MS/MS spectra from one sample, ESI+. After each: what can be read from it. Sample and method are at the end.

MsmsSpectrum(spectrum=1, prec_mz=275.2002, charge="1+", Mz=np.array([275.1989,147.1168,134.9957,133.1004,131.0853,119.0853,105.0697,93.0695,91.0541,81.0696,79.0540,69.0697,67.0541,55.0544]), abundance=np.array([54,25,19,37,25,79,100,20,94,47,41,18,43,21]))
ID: Ion formula C18H27O2+; adduct and structure open. Class: Fatty Acyls. (p = 1.00). CE 27.5.
Peak assignments: m/z 275.1989 C18H27O2+ precursor; m/z 147.1168 C11H15+ loss of C7H12O2; m/z 133.1004 C10H13+ loss of C8H14O2; m/z 131.0853 C10H11+ loss of C8H16O2; m/z 119.0853 C9H11+ loss of C9H16O2; m/z 105.0697 C8H9+ loss of C10H18O2; m/z 93.0695 C7H9+ loss of C11H18O2; m/z 91.0541 C7H7+ loss of C11H20O2; m/z 81.0696 C6H9+ loss of C12H18O2; m/z 79.0540 C6H7+ loss of C12H20O2; m/z 69.0697 C5H9+; m/z 67.0541 C5H7+; m/z 55.0544 C4H7+

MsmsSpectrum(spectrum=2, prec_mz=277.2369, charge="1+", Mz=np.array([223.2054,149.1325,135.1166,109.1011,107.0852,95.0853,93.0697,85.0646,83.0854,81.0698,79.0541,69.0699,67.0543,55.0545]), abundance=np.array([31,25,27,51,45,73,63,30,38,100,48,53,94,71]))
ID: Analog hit: MG 18:3 | [M+H]+ | delta -76.0313 | -C6H4. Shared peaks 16, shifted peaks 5. Ion C15H33O4+, neutral C15H32O4. The link is tentative. CE 27.5.
Peak assignments: m/z 149.1325 C11H17+ loss of C4H16O4; m/z 135.1166 C10H15+ loss of C5H18O4; m/z 109.1011 C8H13+ loss of C7H20O4; m/z 107.0852 C8H11+ loss of C7H22O4; m/z 95.0853 C7H11+ loss of C8H22O4; m/z 93.0697 C7H9+ loss of C8H24O4; m/z 85.0646 C5H9O+ loss of C10H24O3; m/z 83.0854 C6H11+ loss of C9H22O4; m/z 81.0698 C6H9+ loss of C9H24O4; m/z 79.0541 C6H7+ loss of C9H26O4; m/z 69.0699 C5H9+; m/z 67.0543 C5H7+; m/z 55.0545 C4H7+

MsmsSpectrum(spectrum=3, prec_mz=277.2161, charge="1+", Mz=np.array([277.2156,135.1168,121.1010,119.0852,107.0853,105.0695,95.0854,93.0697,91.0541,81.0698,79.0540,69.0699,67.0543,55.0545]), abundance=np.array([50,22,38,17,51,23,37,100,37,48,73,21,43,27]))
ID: Ion formula C18H29O2+; adduct and structure open. (p = 1.00). CE 27.5.
Peak assignments: m/z 277.2156 C18H29O2+ precursor; m/z 135.1168 C10H15+ loss of C8H14O2; m/z 121.1010 C9H13+ loss of C9H16O2; m/z 119.0852 C9H11+ loss of C9H18O2; m/z 107.0853 C8H11+ loss of C10H18O2; m/z 105.0695 C8H9+ loss of C10H20O2; m/z 95.0854 C7H11+ loss of C11H18O2; m/z 93.0697 C7H9+ loss of C11H20O2; m/z 91.0541 C7H7+ loss of C11H22O2; m/z 81.0698 C6H9+ loss of C12H20O2; m/z 79.0540 C6H7+ loss of C12H22O2; m/z 69.0699 C5H9+; m/z 67.0543 C5H7+; m/z 55.0545 C4H7+

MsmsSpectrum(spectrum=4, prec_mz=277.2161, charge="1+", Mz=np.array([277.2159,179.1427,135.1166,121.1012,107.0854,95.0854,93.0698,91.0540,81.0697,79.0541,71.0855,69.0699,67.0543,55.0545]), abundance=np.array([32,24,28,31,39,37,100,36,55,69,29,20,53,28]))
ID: Ion formula C18H29O2+; adduct and structure open. (p = 1.00). CE 27.5.
Peak assignments: m/z 277.2159 C18H29O2+ precursor; m/z 179.1427 C12H19O+ loss of C6H10O; m/z 135.1166 C10H15+ loss of C8H14O2; m/z 121.1012 C9H13+ loss of C9H16O2; m/z 107.0854 C8H11+ loss of C10H18O2; m/z 95.0854 C7H11+ loss of C11H18O2; m/z 93.0698 C7H9+ loss of C11H20O2; m/z 91.0540 C7H7+ loss of C11H22O2; m/z 81.0697 C6H9+ loss of C12H20O2; m/z 79.0541 C6H7+ loss of C12H22O2; m/z 71.0855 C5H11+; m/z 69.0699 C5H9+; m/z 67.0543 C5H7+; m/z 55.0545 C4H7+

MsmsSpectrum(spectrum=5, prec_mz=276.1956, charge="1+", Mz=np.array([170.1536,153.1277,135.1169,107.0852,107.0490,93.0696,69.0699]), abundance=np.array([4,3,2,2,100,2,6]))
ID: Ion formula C17H26NO2+; adduct and structure open. (p = 1.00). CE 27.5.
Peak assignments: m/z 170.1536 C10H20NO+ loss of C7H6O; m/z 107.0490 C7H7O+ loss of C10H19NO; m/z 69.0699 C5H9+

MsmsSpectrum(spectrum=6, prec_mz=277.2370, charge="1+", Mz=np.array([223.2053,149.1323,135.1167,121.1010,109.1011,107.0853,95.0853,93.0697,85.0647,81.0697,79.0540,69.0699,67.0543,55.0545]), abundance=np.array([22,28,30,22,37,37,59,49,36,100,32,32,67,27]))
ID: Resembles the [M+H]+ spectrum of MG 18:3 (m/z 353.2686); the precursor differs by -C6H4. 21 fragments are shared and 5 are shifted. Ion C15H33O4+, neutral C15H32O4. The formula is firmer than the structure. CE 27.5.
Peak assignments: m/z 149.1323 C11H17+ loss of C4H16O4; m/z 135.1167 C10H15+ loss of C5H18O4; m/z 121.1010 C9H13+ loss of C6H20O4; m/z 109.1011 C8H13+ loss of C7H20O4; m/z 107.0853 C8H11+ loss of C7H22O4; m/z 95.0853 C7H11+ loss of C8H22O4; m/z 93.0697 C7H9+ loss of C8H24O4; m/z 85.0647 C5H9O+ loss of C10H24O3; m/z 81.0697 C6H9+ loss of C9H24O4; m/z 79.0540 C6H7+ loss of C9H26O4; m/z 69.0699 C5H9+; m/z 67.0543 C5H7+; m/z 55.0545 C4H7+

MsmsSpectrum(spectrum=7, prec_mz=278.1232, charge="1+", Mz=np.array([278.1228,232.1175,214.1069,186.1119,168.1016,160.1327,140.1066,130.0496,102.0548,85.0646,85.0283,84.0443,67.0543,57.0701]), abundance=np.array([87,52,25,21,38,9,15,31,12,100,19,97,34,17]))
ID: Likely formula C11H19NO7 ([M+H]+, ion C11H20NO7+). Class: Carboxylic acids and derivatives. (p = 0.97). CE 27.5.
Peak assignments: m/z 278.1228 C11H20NO7+ precursor; m/z 232.1175 C10H18NO5+ loss of CH2O2; m/z 214.1069 C10H16NO4+ loss of CH2O2 + H2O; m/z 186.1119 C9H16NO3+ loss of C2H4O4; m/z 168.1016 C9H14NO2+ loss of C2H6O5; m/z 160.1327 C8H18NO2+ loss of C3H2O5; m/z 140.1066 C8H14NO+ loss of C3H6O6; m/z 130.0496 C5H8NO3+ loss of C6H12O4; m/z 102.0548 C4H8NO2+ loss of C7H12O5; m/z 85.0646 C5H9O+ loss of C6H11NO6; m/z 85.0283 C4H5O2+ loss of C7H15NO5; m/z 84.0443 C4H6NO+ loss of C7H14O6; m/z 67.0543 C5H7+; m/z 57.0701 C4H9+

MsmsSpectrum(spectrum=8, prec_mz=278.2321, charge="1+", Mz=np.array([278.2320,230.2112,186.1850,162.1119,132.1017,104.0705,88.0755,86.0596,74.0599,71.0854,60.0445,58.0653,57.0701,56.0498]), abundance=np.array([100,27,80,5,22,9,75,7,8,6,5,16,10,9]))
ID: Likely formula C14H31NO4 ([M+H]+, ion C14H32NO4+). Class: Organonitrogen compounds. (p = 0.91). CE 27.5.
Chance of each structure for C14H31NO4 [M+H]+: 0.18 CCCCCCCC[N+]([O-])(CCO)CCOCCO (in silico); 0.04 3-[2,3-dihydroxypropyl(octyl)amino]propane-1,2-diol, CCCCCCCCN(CC(O)CO)CC(O)CO; 0.78 other
Peak assignments: m/z 278.2320 C14H32NO4+ precursor; m/z 230.2112 C13H28NO2+ loss of CH4O2; m/z 186.1850 C11H24NO+ loss of C3H8O3; m/z 162.1119 C7H16NO3+ loss of C7H16O; m/z 132.1017 C6H14NO2+ loss of C8H18O2; m/z 104.0705 C4H10NO2+ loss of C10H22O2; m/z 88.0755 C4H10NO+ loss of C10H22O3; m/z 86.0596 C4H8NO+ loss of C10H24O3; m/z 74.0599 C3H8NO+; m/z 71.0854 C5H11+; m/z 60.0445 C2H6NO+; m/z 58.0653 C3H8N+; m/z 57.0701 C4H9+; m/z 56.0498 C3H6N+

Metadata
Species named by the depositors: Triticum aestivum
Mass spectrometer: Q Exactive
Study: Reference metabolome of Triticum aestivum, several tissues, redundant spectra removed
